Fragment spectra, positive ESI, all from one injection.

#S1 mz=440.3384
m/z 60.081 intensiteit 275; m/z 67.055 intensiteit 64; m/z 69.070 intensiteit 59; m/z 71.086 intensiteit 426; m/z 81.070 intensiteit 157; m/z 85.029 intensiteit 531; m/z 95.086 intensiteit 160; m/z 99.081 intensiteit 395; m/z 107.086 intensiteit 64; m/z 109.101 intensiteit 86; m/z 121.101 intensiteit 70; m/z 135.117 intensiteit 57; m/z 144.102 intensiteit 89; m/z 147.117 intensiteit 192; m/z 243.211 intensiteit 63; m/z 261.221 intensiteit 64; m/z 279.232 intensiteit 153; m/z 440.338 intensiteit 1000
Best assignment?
Lipid: CAR 18:2;O (C25H45NO5, [M+H]+). Retention 217 s.
Peak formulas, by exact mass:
440.338 = precursor
279.232 = C18H31O2+
261.221 = C18H29O+
147.117 = C11H15+
144.102 = C7H14NO2+
135.117 = C10H15+
121.101 = C9H13+
109.101 = C8H13+
107.086 = C8H11+
99.081 = C6H11O+
95.086 = C7H11+
85.029 = C4H5O2+
81.070 = C6H9+
71.086 = C5H11+
69.070 = C5H9+
67.055 = C5H7+
60.081 = C3H10N+

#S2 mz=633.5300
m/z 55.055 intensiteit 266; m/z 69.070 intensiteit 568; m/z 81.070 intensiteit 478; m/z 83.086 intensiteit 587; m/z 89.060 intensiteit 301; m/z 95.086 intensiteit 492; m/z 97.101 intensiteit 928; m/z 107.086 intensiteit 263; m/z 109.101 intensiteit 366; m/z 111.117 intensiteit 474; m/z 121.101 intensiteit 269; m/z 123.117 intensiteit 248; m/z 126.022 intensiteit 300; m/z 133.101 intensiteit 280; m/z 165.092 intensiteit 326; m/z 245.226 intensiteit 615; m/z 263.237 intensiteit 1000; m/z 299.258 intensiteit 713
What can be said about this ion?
Ion formula C36H73O8+; adduct and structure open. Class: Fatty Acyls. Confidence 0.99. Retention 215 s.
Peak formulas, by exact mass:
299.258 = C18H35O3+
263.237 = C18H31O+
245.226 = C18H29+
165.092 = C10H13O2+
133.101 = C10H13+
123.117 = C9H15+
121.101 = C9H13+
111.117 = C8H15+
109.101 = C8H13+
107.086 = C8H11+
97.101 = C7H13+
95.086 = C7H11+
83.086 = C6H11+
81.070 = C6H9+
69.070 = C5H9+
55.055 = C4H7+

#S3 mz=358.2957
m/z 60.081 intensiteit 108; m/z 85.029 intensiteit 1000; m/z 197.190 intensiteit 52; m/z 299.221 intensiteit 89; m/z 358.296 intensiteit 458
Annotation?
[M+H]+ of CAR 13:0, C20H39NO4 (rule-based lipid annotation). Retention 219 s.
Peak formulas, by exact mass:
358.296 = precursor
299.221 = C17H31O4+
197.190 = C13H25O+
85.029 = C4H5O2+
60.081 = C3H10N+

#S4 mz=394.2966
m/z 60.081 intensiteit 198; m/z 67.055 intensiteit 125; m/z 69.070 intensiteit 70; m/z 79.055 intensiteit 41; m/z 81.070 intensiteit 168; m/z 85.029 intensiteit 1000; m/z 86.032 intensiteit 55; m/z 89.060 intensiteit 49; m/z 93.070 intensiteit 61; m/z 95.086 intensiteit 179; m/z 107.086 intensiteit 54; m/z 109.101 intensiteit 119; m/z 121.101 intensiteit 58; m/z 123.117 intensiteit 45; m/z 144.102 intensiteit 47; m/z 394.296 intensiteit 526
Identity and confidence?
CAR 16:3, C23H39NO4, [M+H]+; acylcarnitine by its class-specific fragments. Retention 218 s.
Peak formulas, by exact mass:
394.296 = precursor
144.102 = C7H14NO2+
123.117 = C9H15+
121.101 = C9H13+
109.101 = C8H13+
107.086 = C8H11+
95.086 = C7H11+
93.070 = C7H9+
85.029 = C4H5O2+
81.070 = C6H9+
79.055 = C6H7+
69.070 = C5H9+
67.055 = C5H7+
60.081 = C3H10N+

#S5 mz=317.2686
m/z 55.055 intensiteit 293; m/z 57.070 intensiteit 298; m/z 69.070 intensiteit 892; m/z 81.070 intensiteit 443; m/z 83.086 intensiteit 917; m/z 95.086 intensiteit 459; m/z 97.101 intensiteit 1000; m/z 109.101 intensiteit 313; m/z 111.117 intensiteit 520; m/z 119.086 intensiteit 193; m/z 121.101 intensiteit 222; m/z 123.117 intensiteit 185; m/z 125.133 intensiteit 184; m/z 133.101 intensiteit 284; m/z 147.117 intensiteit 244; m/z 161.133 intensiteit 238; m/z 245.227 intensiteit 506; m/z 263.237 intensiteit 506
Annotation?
Likely formula C18H36O4 ([M+H]+, ion C18H37O4+). Class: Fatty Acyls. Confidence 0.97. Retention 214 s.
Peak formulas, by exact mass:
263.237 = C18H31O+
245.227 = C18H29+
161.133 = C12H17+
147.117 = C11H15+
133.101 = C10H13+
125.133 = C9H17+
123.117 = C9H15+
121.101 = C9H13+
119.086 = C9H11+
111.117 = C8H15+
109.101 = C8H13+
97.101 = C7H13+
95.086 = C7H11+
83.086 = C6H11+
81.070 = C6H9+
69.070 = C5H9+
57.070 = C4H9+
55.055 = C4H7+

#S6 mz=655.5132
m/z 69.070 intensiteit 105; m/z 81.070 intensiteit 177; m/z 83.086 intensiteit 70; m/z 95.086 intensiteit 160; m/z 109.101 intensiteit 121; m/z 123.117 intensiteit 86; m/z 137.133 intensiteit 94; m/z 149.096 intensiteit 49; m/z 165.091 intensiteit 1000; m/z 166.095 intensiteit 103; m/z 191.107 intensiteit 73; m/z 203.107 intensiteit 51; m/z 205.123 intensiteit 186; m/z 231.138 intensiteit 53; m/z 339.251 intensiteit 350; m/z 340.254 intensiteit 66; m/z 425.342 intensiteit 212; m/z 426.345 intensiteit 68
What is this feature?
Ion formula C36H72NaO8+; adduct and structure open. This ion alone may not settle the call. Confidence 0.97. Retention 216 s.
Peak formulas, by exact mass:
339.251 = C18H36NaO4+
231.138 = C15H19O2+
205.123 = C13H17O2+
203.107 = C13H15O2+
191.107 = C12H15O2+
165.091 = C10H13O2+
149.096 = C10H13O+
137.133 = C10H17+
123.117 = C9H15+
109.101 = C8H13+
95.086 = C7H11+
83.086 = C6H11+
81.070 = C6H9+
69.070 = C5H9+

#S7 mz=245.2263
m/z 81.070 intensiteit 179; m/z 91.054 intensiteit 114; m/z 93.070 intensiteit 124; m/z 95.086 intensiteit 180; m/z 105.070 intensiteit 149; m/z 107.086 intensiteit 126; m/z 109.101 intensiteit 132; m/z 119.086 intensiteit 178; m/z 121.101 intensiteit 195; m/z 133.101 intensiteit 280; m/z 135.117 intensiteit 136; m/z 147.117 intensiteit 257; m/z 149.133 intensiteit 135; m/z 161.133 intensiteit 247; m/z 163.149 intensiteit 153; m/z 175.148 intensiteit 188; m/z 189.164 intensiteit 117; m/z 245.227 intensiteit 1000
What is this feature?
Ion formula C18H29+; adduct and structure open. Confidence 1.00. May be an in-source fragment of S2. Retention 215 s.
Peak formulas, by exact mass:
245.227 = precursor
189.164 = C14H21+
175.148 = C13H19+
163.149 = C12H19+
161.133 = C12H17+
149.133 = C11H17+
147.117 = C11H15+
135.117 = C10H15+
133.101 = C10H13+
121.101 = C9H13+
119.086 = C9H11+
109.101 = C8H13+
107.086 = C8H11+
105.070 = C8H9+
95.086 = C7H11+
93.070 = C7H9+
91.054 = C7H7+
81.070 = C6H9+

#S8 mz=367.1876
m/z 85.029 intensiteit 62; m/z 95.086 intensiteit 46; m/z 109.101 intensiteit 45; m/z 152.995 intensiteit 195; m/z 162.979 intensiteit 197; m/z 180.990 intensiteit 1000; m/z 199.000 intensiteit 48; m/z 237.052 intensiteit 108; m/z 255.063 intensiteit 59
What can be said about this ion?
Likely formula C16H31O7P ([M+H]+, ion C16H32O7P+). Class: Organic phosphonic acids and derivatives. Confidence 0.91. Retention 221 s.
Peak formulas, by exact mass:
255.063 = C8H16O7P+
237.052 = C8H14O6P+
199.000 = C4H8O7P+
180.990 = C4H6O6P+
162.979 = C4H4O5P+
152.995 = C3H6O5P+
109.101 = C8H13+
95.086 = C7H11+
85.029 = C4H5O2+
Structure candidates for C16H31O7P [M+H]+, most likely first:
CCCCOC(=O)CC(C(=O)O)P(=O)(OCCCC)OCCCC (in silico) (0.07)
CCCCOC(=O)CC(C(=O)OCCCC)P(=O)(OCC)OCC (in silico) (0.05)
other (0.88)

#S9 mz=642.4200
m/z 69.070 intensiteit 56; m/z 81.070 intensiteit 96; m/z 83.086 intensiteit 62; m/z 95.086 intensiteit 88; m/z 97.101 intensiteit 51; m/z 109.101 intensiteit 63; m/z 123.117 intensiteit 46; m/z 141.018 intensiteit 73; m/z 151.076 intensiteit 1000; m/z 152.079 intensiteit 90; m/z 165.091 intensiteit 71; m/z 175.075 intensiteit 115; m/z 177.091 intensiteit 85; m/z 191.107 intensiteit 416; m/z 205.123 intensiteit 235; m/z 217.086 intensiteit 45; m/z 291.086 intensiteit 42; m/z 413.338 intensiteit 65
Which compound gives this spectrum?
Likely formula C34H56O10 ([M+NH4]+, ion C34H60NO10+). Confidence 0.99. Retention 221 s.
Peak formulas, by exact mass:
291.086 = C15H15O6+
217.086 = C13H13O3+
205.123 = C13H17O2+
191.107 = C12H15O2+
177.091 = C11H13O2+
175.075 = C11H11O2+
165.091 = C10H13O2+
151.076 = C9H11O2+
141.018 = C6H5O4+
123.117 = C9H15+
109.101 = C8H13+
97.101 = C7H13+
95.086 = C7H11+
83.086 = C6H11+
81.070 = C6H9+
69.070 = C5H9+

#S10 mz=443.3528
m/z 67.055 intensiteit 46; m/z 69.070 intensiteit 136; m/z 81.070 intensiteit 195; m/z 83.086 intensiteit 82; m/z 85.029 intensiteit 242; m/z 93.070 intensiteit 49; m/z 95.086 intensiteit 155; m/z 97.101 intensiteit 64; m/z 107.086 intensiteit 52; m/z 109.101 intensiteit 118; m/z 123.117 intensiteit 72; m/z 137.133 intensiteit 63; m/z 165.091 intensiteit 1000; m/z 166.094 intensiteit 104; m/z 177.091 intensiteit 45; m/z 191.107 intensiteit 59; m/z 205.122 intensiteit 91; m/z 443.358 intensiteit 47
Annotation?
Ion formula C29H47O3+; adduct and structure open. Class: Prenol lipids. Confidence 0.99. Retention 222 s.
Peak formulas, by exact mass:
443.358 = precursor
205.122 = C13H17O2+
191.107 = C12H15O2+
177.091 = C11H13O2+
165.091 = C10H13O2+
137.133 = C10H17+
123.117 = C9H15+
109.101 = C8H13+
107.086 = C8H11+
97.101 = C7H13+
95.086 = C7H11+
93.070 = C7H9+
85.029 = C4H5O2+
83.086 = C6H11+
81.070 = C6H9+
69.070 = C5H9+
67.055 = C5H7+

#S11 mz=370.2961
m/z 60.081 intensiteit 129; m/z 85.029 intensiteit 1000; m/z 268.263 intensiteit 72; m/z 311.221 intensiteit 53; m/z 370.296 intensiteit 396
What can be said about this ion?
Level 3: CAR 14:1 | C21H39NO4 | [M+H]+. The chain is known only by its carbons and double bonds. Retention 219 s.
Peak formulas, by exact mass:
370.296 = precursor
311.221 = C18H31O4+
268.263 = C17H34NO+
85.029 = C4H5O2+
60.081 = C3H10N+

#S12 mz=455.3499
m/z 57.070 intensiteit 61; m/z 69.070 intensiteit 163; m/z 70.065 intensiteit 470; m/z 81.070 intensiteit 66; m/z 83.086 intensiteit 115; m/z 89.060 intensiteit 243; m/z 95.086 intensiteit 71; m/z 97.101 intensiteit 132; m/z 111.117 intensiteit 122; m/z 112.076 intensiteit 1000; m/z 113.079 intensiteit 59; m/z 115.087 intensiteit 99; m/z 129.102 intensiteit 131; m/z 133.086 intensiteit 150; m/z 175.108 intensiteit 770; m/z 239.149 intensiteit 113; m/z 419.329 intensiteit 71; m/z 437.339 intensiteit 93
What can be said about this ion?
Level 3: related to the [M+H]+ ion of a known compound, CCCCCCCCCCCCCCCC(=O)NCCCC(NC(C)=O)C(=O)O, with +C2H2O (+42.0106 Da). That gives C25H46N2O5 ([M+H]+). The formula is firmer than the structure. Retention 220 s.
Peak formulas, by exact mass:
437.339 = C25H45N2O4+
175.108 = C7H15N2O3+
129.102 = C6H13N2O+
115.087 = C5H11N2O+
112.076 = C6H10NO+
97.101 = C7H13+
95.086 = C7H11+
83.086 = C6H11+
81.070 = C6H9+
70.065 = C4H8N+
69.070 = C5H9+
57.070 = C4H9+

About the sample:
Organism: Homo sapiens
Instrument: Q Exactive
Run details: material: feces; extract: ethanol-water (9:1); method: C18 reverse phase, positive ESI, Q Exactive; time: day 7
Repository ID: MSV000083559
